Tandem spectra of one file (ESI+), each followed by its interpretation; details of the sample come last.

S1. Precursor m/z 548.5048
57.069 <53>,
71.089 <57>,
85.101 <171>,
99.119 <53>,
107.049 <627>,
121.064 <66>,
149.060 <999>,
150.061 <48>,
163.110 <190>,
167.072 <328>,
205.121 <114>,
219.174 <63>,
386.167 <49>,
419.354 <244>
[M+NH4]+ of C35H62O3: Irganox 1076, CCCCCCCCCCCCCCCCCCOC(=O)CCc1cc(C(C)(C)C)c(O)c(C(C)(C)C)c1, or an isomer much like it. Likely class: Fatty Acyls. Confidence 0.92. Elutes at 15.4 min.
Candidates for C35H62O3 [M+NH4]+, with the chance of each: Irganox 1076, CCCCCCCCCCCCCCCCCCOC(=O)CCc1cc(C(C)(C)C)c(O)c(C(C)(C)C)c1, p=0.41; not listed, p=0.59
Peak assignments: 419.354 C27H47O3+; 219.174 C15H23O+; 167.072 C9H11O3+; 149.060 C9H9O2+; 121.064 C8H9O+; 107.049 C7H7O+; 85.101 C6H13+; 57.069 C4H9+

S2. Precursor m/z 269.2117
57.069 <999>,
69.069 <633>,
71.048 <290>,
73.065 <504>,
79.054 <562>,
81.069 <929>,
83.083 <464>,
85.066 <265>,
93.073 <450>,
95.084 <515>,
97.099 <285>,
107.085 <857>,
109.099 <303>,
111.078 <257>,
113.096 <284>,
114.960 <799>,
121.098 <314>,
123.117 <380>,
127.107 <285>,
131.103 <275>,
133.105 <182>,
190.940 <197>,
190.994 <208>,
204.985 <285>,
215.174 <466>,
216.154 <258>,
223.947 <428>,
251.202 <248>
Ion formula C16H29O3+; adduct and structure open. Confidence 0.98. Elutes at 15.5 min.
Candidates for C16H28O3 [M+H]+, with the chance of each: COC(C)(C)CCCC(C)CC=CC(C)=CC(=O)O, p=0.09; CCCCC(C)C1COCC=CC(C(=O)OC)C1C, p=0.03; not listed, p=0.88
Peak assignments: 251.202 C16H27O2+ (H2O lost); 123.117 C9H15+; 113.096 C7H13O+; 107.085 C8H11+; 85.066 C5H9O+; 81.069 C6H9+; 79.054 C6H7+; 73.065 C4H9O+; 71.048 C4H7O+; 69.069 C5H9+; 57.069 C4H9+

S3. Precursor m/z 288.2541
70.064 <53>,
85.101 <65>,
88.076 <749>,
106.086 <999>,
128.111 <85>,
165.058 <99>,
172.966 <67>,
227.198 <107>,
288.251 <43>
[M+H]+ of C16H33NO3: Lauryl diethanolamide, CCCCCCCCCCCC(=O)N(CCO)CCO, or an isomer much like it. Likely class: Fatty Acyls. Confidence 0.97. Elutes at 15.7 min.
Peak assignments: 288.251 C16H34NO3+ (precursor); 106.086 C4H12NO2+; 88.076 C4H10NO+; 85.101 C6H13+; 70.064 C4H8N+

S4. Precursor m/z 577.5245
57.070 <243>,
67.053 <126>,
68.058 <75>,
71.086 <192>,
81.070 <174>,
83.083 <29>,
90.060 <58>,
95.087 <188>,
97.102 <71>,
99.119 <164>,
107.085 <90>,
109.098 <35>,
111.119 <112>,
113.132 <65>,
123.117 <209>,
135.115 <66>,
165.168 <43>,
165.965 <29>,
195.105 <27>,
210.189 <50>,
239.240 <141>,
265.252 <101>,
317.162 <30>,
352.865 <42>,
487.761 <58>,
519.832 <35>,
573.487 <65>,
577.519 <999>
Ion formula C37H69O4+; adduct and structure open. Confidence 0.93. Elutes at 16.0 min.
Peak assignments: 577.519 C37H69O4+ (precursor); 265.252 C18H33O+; 123.117 C9H15+; 113.132 C8H17+; 107.085 C8H11+; 97.102 C7H13+; 95.087 C7H11+; 81.070 C6H9+; 71.086 C5H11+; 67.053 C5H7+; 57.070 C4H9+

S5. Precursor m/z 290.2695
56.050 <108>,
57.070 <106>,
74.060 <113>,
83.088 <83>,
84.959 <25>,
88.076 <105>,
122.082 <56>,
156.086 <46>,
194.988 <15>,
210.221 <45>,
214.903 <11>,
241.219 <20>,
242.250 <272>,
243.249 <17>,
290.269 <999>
Ion formula C16H36NO3+; adduct and structure open. Likely class: Organonitrogen compounds. Confidence 0.99. Elutes at 16.0 min.
Candidates for C16H35NO3 [M+H]+, with the chance of each: N,N-bis(2-hydroxyethyl)dodecan-1-amine oxide, CCCCCCCCCCCC[N+]([O-])(CCO)CCO, p=0.52; not listed, p=0.48
Peak assignments: 290.269 C16H36NO3+ (precursor); 242.250 C15H32NO+ (CH4O2 lost); 210.221 C14H28N+ (C2H8O3 lost); 122.082 C4H12NO3+; 88.076 C4H10NO+; 74.060 C3H8NO+; 57.070 C4H9+; 56.050 C3H6N+

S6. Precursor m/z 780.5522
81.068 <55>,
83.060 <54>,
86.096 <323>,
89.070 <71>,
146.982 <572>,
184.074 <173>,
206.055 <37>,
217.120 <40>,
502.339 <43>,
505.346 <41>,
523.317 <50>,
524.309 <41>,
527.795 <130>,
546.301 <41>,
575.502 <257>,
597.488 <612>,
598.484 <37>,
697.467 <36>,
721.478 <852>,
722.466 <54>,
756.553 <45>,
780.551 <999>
Likely formula C42H80NO8P ([M+Na]+, ion C42H80NNaO8P+). Likely class: Glycerophospholipids. Confidence 0.94. Elutes at 16.0 min.
Peak assignments: 780.551 C42H80NNaO8P+ (precursor); 721.478 C39H71NaO8P+ (C3H9N lost); 524.309 C26H48NNaO6P+; 523.317 C27H49NaO6P+; 505.346 C28H51NaO4P+; 217.120 C12H18NaO2+; 206.055 C5H14NNaO4P+; 146.982 C2H5NaO4P+; 86.096 C5H12N+

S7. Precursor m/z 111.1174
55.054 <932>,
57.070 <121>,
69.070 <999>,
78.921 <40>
Ion formula C8H15+; adduct and structure open. Confidence 1.00. Elutes at 16.4 min.
Peak assignments: 69.070 C5H9+ (C3H6 lost); 57.070 C4H9+ (C4H6 lost); 55.054 C4H7+ (C4H8 lost)

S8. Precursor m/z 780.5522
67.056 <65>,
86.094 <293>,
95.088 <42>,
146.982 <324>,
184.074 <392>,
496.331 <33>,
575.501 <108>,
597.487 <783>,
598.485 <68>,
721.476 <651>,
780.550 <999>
Likely formula C42H80NO8P ([M+Na]+, ion C42H80NNaO8P+). Likely class: Glycerophospholipids. Confidence 0.95. Elutes at 16.6 min.
Peak assignments: 780.550 C42H80NNaO8P+ (precursor); 721.476 C39H71NaO8P+ (C3H9N lost); 146.982 C2H5NaO4P+

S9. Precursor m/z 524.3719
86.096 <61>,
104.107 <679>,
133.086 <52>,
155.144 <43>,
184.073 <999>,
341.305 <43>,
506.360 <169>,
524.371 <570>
LPC 18:0, C26H54NO7P, [M+H]+; lysophosphatidylcholine by its class-specific fragments. The spectrum gives chain length, not branching or attachment site. Elutes at 16.9 min.
Peak assignments: 524.371 C26H55NO7P+ (precursor); 506.360 C26H53NO6P+ (H2O lost); 341.305 C21H41O3+; 184.073 C5H15NO4P+; 155.144 C10H19O+; 104.107 C5H14NO+; 86.096 C5H12N+

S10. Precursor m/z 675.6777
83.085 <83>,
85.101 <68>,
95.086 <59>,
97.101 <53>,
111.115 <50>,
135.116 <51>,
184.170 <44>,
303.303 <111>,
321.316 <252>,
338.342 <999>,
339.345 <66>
Ion formula C44H87N2O2+; adduct and structure open. Confidence 0.98. Elutes at 17.0 min.
Peak assignments: 338.342 C22H44NO+; 321.316 C22H41O+; 184.170 C11H22NO+; 97.101 C7H13+; 95.086 C7H11+; 85.101 C6H13+; 83.085 C6H11+

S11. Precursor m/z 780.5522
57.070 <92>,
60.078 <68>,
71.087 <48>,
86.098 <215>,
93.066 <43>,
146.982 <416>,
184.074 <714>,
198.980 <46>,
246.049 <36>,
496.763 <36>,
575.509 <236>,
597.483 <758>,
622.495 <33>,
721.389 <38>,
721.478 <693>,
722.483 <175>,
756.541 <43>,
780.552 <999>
Ion formula C42H80NNaO8P+; adduct and structure open. Likely class: Glycerophospholipids. Confidence 0.99. Elutes at 17.1 min.
Peak assignments: 780.552 C42H80NNaO8P+ (precursor); 721.478 C39H71NaO8P+ (C3H9N lost); 198.980 C7H4O5P+; 146.982 C2H5NaO4P+; 71.087 C5H11+; 57.070 C4H9+

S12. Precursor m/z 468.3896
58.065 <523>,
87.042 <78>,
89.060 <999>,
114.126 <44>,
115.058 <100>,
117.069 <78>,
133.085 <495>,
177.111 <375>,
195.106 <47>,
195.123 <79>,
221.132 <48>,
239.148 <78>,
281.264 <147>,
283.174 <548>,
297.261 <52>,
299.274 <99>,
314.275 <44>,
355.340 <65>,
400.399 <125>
Ion formula C24H54NO7+; adduct and structure open. Likely class: Organooxygen compounds. Confidence 0.95. Elutes at 17.3 min.
Peak assignments: 283.174 C12H27O7+; 239.148 C10H23O6+; 195.123 C8H19O5+; 117.069 C9H9+

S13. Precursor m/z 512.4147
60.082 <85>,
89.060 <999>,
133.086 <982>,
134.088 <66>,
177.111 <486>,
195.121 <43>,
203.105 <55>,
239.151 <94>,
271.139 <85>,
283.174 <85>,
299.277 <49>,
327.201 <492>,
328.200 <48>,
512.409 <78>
Likely formula C26H54O8 ([M+NH4]+, ion C26H58NO8+). Likely class: Organooxygen compounds. Confidence 0.93. Elutes at 17.3 min.
Candidates for C26H54O8 [M+NH4]+, with the chance of each: Dodecylheptaglycol, CCCCCCCCCCCCOCCOCCOCCOCCOCCOCCOCCO, p=0.30; CCCCCCCCCCC(C)OCCOCCOCCOCCOCCOCCOCCO (in silico), p=0.05; not listed, p=0.65
Peak assignments: 327.201 C14H31O8+; 283.174 C12H27O7+; 271.139 C10H23O8+; 177.111 C8H17O4+; 133.086 C6H13O3+; 89.060 C4H9O2+

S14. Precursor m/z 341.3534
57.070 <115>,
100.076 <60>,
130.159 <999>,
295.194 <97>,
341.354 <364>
Likely formula C21H44N2O ([M+H]+, ion C21H45N2O+). Likely class: Organic carbonic acids and derivatives. Confidence 0.98. Elutes at 17.3 min.
Candidates for C21H44N2O [M+H]+, with the chance of each: 1,1-dibutyl-3-dodecylurea, CCCCCCCCCCCCNC(=O)N(CCCC)CCCC, p=0.48; not listed, p=0.52
Peak assignments: 341.354 C21H45N2O+ (precursor); 130.159 C8H20N+; 100.076 C5H10NO+; 57.070 C4H9+

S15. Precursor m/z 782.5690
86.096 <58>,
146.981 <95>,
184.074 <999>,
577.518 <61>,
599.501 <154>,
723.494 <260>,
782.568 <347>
Ion formula C42H82NNaO8P+; adduct and structure open. Likely class: Glycerophospholipids. Confidence 0.97. Elutes at 17.3 min.
Peak assignments: 782.568 C42H82NNaO8P+ (precursor); 723.494 C39H73NaO8P+ (C3H9N lost); 146.981 C2H5NaO4P+; 86.096 C5H12N+

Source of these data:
MS platform: 6545 Q-TOF LC/MS
Study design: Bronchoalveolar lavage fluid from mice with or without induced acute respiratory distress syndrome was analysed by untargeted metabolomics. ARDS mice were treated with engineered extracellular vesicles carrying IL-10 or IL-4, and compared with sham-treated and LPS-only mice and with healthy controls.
Run type: blank
Study: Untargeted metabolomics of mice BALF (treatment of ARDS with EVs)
